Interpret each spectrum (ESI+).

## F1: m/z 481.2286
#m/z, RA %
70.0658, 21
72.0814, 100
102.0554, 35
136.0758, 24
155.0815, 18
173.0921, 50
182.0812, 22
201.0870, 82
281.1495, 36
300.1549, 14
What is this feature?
Ion C22H33N4O8+, likely [M+H]+ of C22H32N4O8; structure open. Confidence 0.99. Retention 456 s.
Assigned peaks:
281.1495 C14H21N2O4+
201.0870 C8H13N2O4+
182.0812 C9H12NO3+
173.0921 C7H13N2O3+
155.0815 C7H11N2O2+
136.0758 C8H10NO+
102.0554 C4H8NO2+
72.0814 C4H10N+
70.0658 C4H8N+

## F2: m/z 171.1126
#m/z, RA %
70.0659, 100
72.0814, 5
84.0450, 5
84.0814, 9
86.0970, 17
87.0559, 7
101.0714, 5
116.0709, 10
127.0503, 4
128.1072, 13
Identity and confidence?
The ion is C8H15N2O2+. Confidence 0.99. Retention 464 s.
Assigned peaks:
128.1072 C7H14NO+
127.0503 C5H7N2O2+
116.0709 C5H10NO2+
101.0714 C4H9N2O+
87.0559 C3H7N2O+
86.0970 C5H12N+
84.0814 C5H10N+
84.0450 C4H6NO+
72.0814 C4H10N+
70.0659 C4H8N+

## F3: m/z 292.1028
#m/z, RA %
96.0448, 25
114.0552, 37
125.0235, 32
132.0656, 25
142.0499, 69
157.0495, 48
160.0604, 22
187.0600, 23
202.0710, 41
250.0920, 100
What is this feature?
The ion is C11H18NO8+. Confidence 1.00. Retention 476 s.
Assigned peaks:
250.0920 C9H16NO7+
202.0710 C8H12NO5+
187.0600 C8H11O5+
160.0604 C6H10NO4+
157.0495 C7H9O4+
142.0499 C6H8NO3+
132.0656 C5H10NO3+
125.0235 C6H5O3+
114.0552 C5H8NO2+
96.0448 C5H6NO+

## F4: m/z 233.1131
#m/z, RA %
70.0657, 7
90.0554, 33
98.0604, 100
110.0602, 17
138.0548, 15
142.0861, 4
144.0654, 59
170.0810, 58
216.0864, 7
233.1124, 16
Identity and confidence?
Ion C9H17N2O5+, likely [M+H]+ of C9H16N2O5; structure open. Confidence 0.99. Retention 477 s.
Structure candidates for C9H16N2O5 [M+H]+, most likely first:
CC(NC(=O)CCCC(N)C(=O)O)C(=O)O (in silico), p=0.13
something else, p=0.87
Assigned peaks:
233.1124 precursor
216.0864 C9H14NO5+
170.0810 C8H12NO3+
144.0654 C6H10NO3+
142.0861 C7H12NO2+
138.0548 C7H8NO2+
110.0602 C6H8NO+
98.0604 C5H8NO+
90.0554 C3H8NO2+
70.0657 C4H8N+

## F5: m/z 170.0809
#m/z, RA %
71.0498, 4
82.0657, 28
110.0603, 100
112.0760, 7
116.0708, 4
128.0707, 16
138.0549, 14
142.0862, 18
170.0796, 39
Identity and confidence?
The ion is C8H12NO3+. May be an in-source fragment. Confidence 0.99. Co-elutes with F4, which gives this ion as a fragment: possibly formed in the source. Retention 478 s.
Assigned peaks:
170.0796 precursor
142.0862 C7H12NO2+
138.0549 C7H8NO2+
128.0707 C6H10NO2+
116.0708 C5H10NO2+
112.0760 C6H10NO+
110.0603 C6H8NO+
82.0657 C5H8N+
71.0498 C4H7O+

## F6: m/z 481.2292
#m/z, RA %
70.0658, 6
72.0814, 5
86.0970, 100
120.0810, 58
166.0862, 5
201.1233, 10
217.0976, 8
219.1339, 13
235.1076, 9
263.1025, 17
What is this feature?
The ion is C22H33N4O8+. Class: Polypeptides. Confidence 1.00. Retention 479 s.
Assigned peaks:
263.1025 C13H15N2O4+
235.1076 C12H15N2O3+
219.1339 C9H19N2O4+
217.0976 C12H13N2O2+
201.1233 C9H17N2O3+
166.0862 C9H12NO2+
120.0810 C8H10N+
86.0970 C5H12N+
72.0814 C4H10N+
70.0658 C4H8N+

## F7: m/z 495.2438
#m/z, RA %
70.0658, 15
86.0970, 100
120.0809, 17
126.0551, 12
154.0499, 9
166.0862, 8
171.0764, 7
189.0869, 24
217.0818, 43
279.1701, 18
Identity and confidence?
Ion C23H35N4O8+, likely [M+H]+ of C23H34N4O8; structure open. Class: Polypeptides. Confidence 0.99. Retention 487 s.
Assigned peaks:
279.1701 C15H23N2O3+
217.0818 C8H13N2O5+
189.0869 C7H13N2O4+
171.0764 C7H11N2O3+
166.0862 C9H12NO2+
154.0499 C7H8NO3+
126.0551 C6H8NO2+
120.0809 C8H10N+
86.0970 C5H12N+
70.0658 C4H8N+

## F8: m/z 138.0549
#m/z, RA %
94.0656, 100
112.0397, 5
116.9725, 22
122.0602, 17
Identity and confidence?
The ion is C7H8NO2+. Confidence 1.00. Retention 488 s.
Assigned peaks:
112.0397 C5H6NO2+
94.0656 C6H8N+

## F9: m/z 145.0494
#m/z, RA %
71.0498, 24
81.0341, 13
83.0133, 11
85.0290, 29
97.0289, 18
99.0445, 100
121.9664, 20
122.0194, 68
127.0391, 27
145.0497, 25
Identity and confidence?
The ion is C6H9O4+. Confidence 1.00. Retention 489 s.
Assigned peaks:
145.0497 precursor
127.0391 C6H7O3+
99.0445 C5H7O2+
97.0289 C5H5O2+
85.0290 C4H5O2+
83.0133 C4H3O2+
81.0341 C5H5O+
71.0498 C4H7O+

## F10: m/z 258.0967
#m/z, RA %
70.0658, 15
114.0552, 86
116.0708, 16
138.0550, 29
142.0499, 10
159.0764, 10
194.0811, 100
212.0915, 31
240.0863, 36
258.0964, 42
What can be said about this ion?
Ion C11H16NO6+, likely [M+H]+ of C11H15NO6; structure open. Class: Carboxylic acids and derivatives. Confidence 0.96. Retention 491 s.
Assigned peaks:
258.0964 precursor
240.0863 C11H14NO5+
212.0915 C10H14NO4+
194.0811 C10H12NO3+
142.0499 C6H8NO3+
138.0550 C7H8NO2+
116.0708 C5H10NO2+
114.0552 C5H8NO2+
70.0658 C4H8N+

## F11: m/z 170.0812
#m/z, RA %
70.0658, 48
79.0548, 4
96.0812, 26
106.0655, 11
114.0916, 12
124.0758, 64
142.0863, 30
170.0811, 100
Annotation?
The ion is C8H12NO3+. Confidence 1.00. Retention 502 s.
Structure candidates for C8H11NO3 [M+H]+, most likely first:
CC1OC(=O)C2CCCN2C1=O, p=0.13
something else, p=0.87
Assigned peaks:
170.0811 precursor
142.0863 C7H12NO2+
124.0758 C7H10NO+
114.0916 C6H12NO+
106.0655 C7H8N+
96.0812 C6H10N+
79.0548 C6H7+
70.0658 C4H8N+

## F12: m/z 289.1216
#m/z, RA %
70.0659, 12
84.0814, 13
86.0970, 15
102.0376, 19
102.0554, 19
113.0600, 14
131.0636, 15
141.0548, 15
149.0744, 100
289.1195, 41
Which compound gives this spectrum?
Level 4: C12H20N2O4S | [M+H]+. Retention 503 s.
Assigned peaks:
289.1195 precursor
149.0744 C5H13N2OS+
141.0548 C7H9O3+
131.0636 C5H11N2S+
113.0600 C6H9O2+
102.0554 C4H8NO2+
102.0376 C4H8NS+
86.0970 C5H12N+
84.0814 C5H10N+
70.0659 C4H8N+

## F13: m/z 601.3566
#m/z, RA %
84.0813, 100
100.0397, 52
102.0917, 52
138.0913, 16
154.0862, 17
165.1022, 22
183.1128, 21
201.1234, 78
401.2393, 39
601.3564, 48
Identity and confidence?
deferrioxamine E, C27H48N6O9, [M+H]+, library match (level 2). SMILES O=C1CCC(=O)N(O)CCCCCNC(=O)CCC(=O)N(O)CCCCCNC(=O)CCC(=O)N(O)CCCCCN1. Retention 509 s.
Assigned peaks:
601.3564 precursor
401.2393 C18H33N4O6+
201.1234 C9H17N2O3+
183.1128 C9H15N2O2+
165.1022 C9H13N2O+
154.0862 C8H12NO2+
138.0913 C8H12NO+
102.0917 C5H12NO+
100.0397 C4H6NO2+
84.0813 C5H10N+

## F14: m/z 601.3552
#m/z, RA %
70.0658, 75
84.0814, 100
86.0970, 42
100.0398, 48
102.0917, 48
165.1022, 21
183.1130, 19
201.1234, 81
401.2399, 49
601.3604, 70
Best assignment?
C27H48N6O9, seen as [M+H]+; assigned to deferrioxamine E, O=C1CCC(O)=NCCCCCN(O)C(=O)CCC(O)=NCCCCCN(O)C(=O)CCC(O)=NCCCCCN1O. Class: Macrolactams. Confidence 0.92. Retention 514 s.
Structure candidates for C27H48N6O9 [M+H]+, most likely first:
deferrioxamine E, O=C1CCC(O)=NCCCCCN(O)C(=O)CCC(O)=NCCCCCN(O)C(=O)CCC(O)=NCCCCCN1O, p=0.92
something else, p=0.08
Assigned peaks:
601.3604 precursor
401.2399 C18H33N4O6+
201.1234 C9H17N2O3+
183.1130 C9H15N2O2+
165.1022 C9H13N2O+
102.0917 C5H12NO+
100.0398 C4H6NO2+
86.0970 C5H12N+
84.0814 C5H10N+
70.0658 C4H8N+

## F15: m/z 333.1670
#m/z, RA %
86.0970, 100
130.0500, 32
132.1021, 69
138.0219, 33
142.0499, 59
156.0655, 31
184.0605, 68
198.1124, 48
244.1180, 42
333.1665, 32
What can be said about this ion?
Ion C14H25N2O7+, likely [M+H]+ of C14H24N2O7; structure open. Confidence 0.97. Retention 515 s.
Assigned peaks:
333.1665 precursor
244.1180 C11H18NO5+
198.1124 C10H16NO3+
184.0605 C8H10NO4+
156.0655 C7H10NO3+
142.0499 C6H8NO3+
132.1021 C6H14NO2+
130.0500 C5H8NO3+
86.0970 C5H12N+

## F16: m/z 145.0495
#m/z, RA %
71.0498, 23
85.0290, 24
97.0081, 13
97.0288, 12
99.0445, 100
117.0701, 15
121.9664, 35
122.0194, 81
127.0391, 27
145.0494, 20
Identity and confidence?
The ion is C6H9O4+. Confidence 1.00. Retention 534 s.
Assigned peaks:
145.0494 precursor
127.0391 C6H7O3+
99.0445 C5H7O2+
97.0288 C5H5O2+
85.0290 C4H5O2+
71.0498 C4H7O+

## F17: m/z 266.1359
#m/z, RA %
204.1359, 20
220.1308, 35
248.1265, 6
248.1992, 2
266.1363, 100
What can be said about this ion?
Ion C12H21NNaO4+, likely [M+Na]+ of C12H21NO4; structure open. Confidence 0.95. Retention 552 s.
Assigned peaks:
266.1363 precursor
248.1265 C12H19NNaO3+
220.1308 C11H19NNaO2+
204.1359 C11H19NNaO+

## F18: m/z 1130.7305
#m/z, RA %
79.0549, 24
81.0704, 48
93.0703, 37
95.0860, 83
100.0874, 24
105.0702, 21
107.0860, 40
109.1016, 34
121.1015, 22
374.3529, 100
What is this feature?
The ion is C58H104N3O18+. Class: Macrolides and analogues. Confidence 0.98. Retention 565 s.
Assigned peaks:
374.3529 C24H44N3+
121.1015 C9H13+
109.1016 C8H13+
107.0860 C8H11+
105.0702 C8H9+
100.0874 C4H10N3+
95.0860 C7H11+
93.0703 C7H9+
81.0704 C6H9+
79.0549 C6H7+

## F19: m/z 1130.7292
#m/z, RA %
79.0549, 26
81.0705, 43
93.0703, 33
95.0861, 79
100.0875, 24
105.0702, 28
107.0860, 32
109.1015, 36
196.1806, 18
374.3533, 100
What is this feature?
Ion C58H104N3O18+, likely [M+H]+ of C58H103N3O18; structure open. Class: Macrolides and analogues. Confidence 0.95. Retention 567 s.
Assigned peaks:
374.3533 C24H44N3+
196.1806 C11H22N3+
109.1015 C8H13+
107.0860 C8H11+
105.0702 C8H9+
100.0875 C4H10N3+
95.0861 C7H11+
93.0703 C7H9+
81.0705 C6H9+
79.0549 C6H7+

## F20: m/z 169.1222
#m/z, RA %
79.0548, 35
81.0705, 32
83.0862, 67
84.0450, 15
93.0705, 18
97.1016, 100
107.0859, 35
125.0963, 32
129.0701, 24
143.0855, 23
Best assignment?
The ion is C10H17O2+. Confidence 1.00. Retention 593 s.
Assigned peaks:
125.0963 C8H13O+
107.0859 C8H11+
97.1016 C7H13+
93.0705 C7H9+
83.0862 C6H11+
81.0705 C6H9+
79.0548 C6H7+

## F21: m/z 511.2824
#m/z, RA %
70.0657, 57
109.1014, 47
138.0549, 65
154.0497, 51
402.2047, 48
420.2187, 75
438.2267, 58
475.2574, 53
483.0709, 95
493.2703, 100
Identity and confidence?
Ion C29H39N2O6+, likely [M+H]+ of C29H38N2O6; structure open. Confidence 0.94. Retention 594 s.
Assigned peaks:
493.2703 C29H37N2O5+
420.2187 C26H30NO4+
402.2047 C23H30O6+•
154.0497 C7H8NO3+
138.0549 C7H8NO2+
109.1014 C8H13+
70.0657 C4H8N+

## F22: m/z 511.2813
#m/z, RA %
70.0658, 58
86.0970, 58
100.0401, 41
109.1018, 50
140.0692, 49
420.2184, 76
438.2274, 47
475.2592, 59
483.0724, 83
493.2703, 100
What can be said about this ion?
Ion C29H39N2O6+, likely [M+H]+ of C29H38N2O6; structure open. Confidence 0.95. Retention 596 s.
Assigned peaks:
493.2703 C29H37N2O5+
475.2592 C29H35N2O4+
438.2274 C26H32NO5+
420.2184 C26H30NO4+
109.1018 C8H13+
100.0401 C4H6NO2+
86.0970 C5H12N+
70.0658 C4H8N+

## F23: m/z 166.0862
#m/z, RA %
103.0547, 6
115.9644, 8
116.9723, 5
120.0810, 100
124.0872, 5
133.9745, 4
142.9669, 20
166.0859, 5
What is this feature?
Ion C9H12NO2+, likely [M+H]+ of C9H11NO2; structure open. Class: Carboxylic acids and derivatives. Confidence 0.96. Retention 618 s.
Structure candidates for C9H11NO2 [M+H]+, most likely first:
Phenylalanine, NC(Cc1ccccc1)C(=O)O, p=0.44
something else, p=0.56
Assigned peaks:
166.0859 precursor
120.0810 C8H10N+
103.0547 C8H7+

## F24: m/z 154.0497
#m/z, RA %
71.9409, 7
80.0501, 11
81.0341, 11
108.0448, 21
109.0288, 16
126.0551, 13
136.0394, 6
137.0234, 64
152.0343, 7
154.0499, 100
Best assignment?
Ion C7H8NO3+, likely [M+H]+ of C7H7NO3; structure open. Confidence 0.76. Retention 636 s.
Assigned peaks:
154.0499 precursor
137.0234 C7H5O3+
136.0394 C7H6NO2+
126.0551 C6H8NO2+
109.0288 C6H5O2+
108.0448 C6H6NO+
81.0341 C5H5O+
80.0501 C5H6N+

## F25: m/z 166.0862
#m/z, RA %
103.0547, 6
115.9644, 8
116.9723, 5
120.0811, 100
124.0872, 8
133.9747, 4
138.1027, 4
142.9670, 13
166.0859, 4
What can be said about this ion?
Ion C9H12NO2+, likely [M+H]+ of C9H11NO2; structure open. Confidence 0.97. Retention 647 s.
Structure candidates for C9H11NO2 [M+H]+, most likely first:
Phenylalanine, NC(Cc1ccccc1)C(=O)O, p=0.44
something else, p=0.56
Assigned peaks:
166.0859 precursor
120.0811 C8H10N+
103.0547 C8H7+

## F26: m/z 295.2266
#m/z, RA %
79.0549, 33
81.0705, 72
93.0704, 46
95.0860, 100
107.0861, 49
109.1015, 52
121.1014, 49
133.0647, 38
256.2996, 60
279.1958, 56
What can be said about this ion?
The ion is C18H31O3+. Confidence 1.00. Retention 653 s.
Assigned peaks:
279.1958 C17H27O3+
133.0647 C9H9O+
121.1014 C9H13+
109.1015 C8H13+
107.0861 C8H11+
95.0860 C7H11+
93.0704 C7H9+
81.0705 C6H9+
79.0549 C6H7+

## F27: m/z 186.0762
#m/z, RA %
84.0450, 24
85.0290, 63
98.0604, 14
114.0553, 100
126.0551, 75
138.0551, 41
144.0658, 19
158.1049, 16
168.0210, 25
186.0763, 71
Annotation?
The ion is C8H12NO4+. Confidence 1.00. Retention 653 s.
Assigned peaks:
186.0763 precursor
144.0658 C6H10NO3+
138.0551 C7H8NO2+
126.0551 C6H8NO2+
114.0553 C5H8NO2+
98.0604 C5H8NO+
85.0290 C4H5O2+
84.0450 C4H6NO+

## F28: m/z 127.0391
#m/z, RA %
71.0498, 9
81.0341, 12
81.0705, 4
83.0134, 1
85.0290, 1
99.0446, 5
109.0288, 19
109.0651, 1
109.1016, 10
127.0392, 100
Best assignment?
The ion is C6H7O3+. Confidence 1.00. Retention 658 s.
Assigned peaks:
127.0392 precursor
109.0288 C6H5O2+
99.0446 C5H7O2+
85.0290 C4H5O2+
83.0134 C4H3O2+
81.0341 C5H5O+
71.0498 C4H7O+

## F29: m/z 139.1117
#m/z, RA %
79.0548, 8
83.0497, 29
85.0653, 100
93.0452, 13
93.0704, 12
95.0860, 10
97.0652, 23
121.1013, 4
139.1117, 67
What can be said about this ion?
The ion is C9H15O+. Confidence 0.99. Retention 666 s.
Assigned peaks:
139.1117 precursor
121.1013 C9H13+
97.0652 C6H9O+
95.0860 C7H11+
93.0704 C7H9+
85.0653 C5H9O+
83.0497 C5H7O+
79.0548 C6H7+

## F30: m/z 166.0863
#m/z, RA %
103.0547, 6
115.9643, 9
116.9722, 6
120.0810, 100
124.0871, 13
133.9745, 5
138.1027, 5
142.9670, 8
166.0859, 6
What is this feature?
Ion C9H12NO2+, likely [M+H]+ of C9H11NO2; structure open. Class: Carboxylic acids and derivatives. Confidence 0.97. Retention 677 s.
Structure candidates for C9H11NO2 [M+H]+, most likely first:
Phenylalanine, NC(Cc1ccccc1)C(=O)O, p=0.44
something else, p=0.56
Assigned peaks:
166.0859 precursor
120.0810 C8H10N+
103.0547 C8H7+

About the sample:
Source: Streptomyces clavuligerus
Acquired on: Q Exactive
Extract: methanol
Genotype: nocE overexpression
Project: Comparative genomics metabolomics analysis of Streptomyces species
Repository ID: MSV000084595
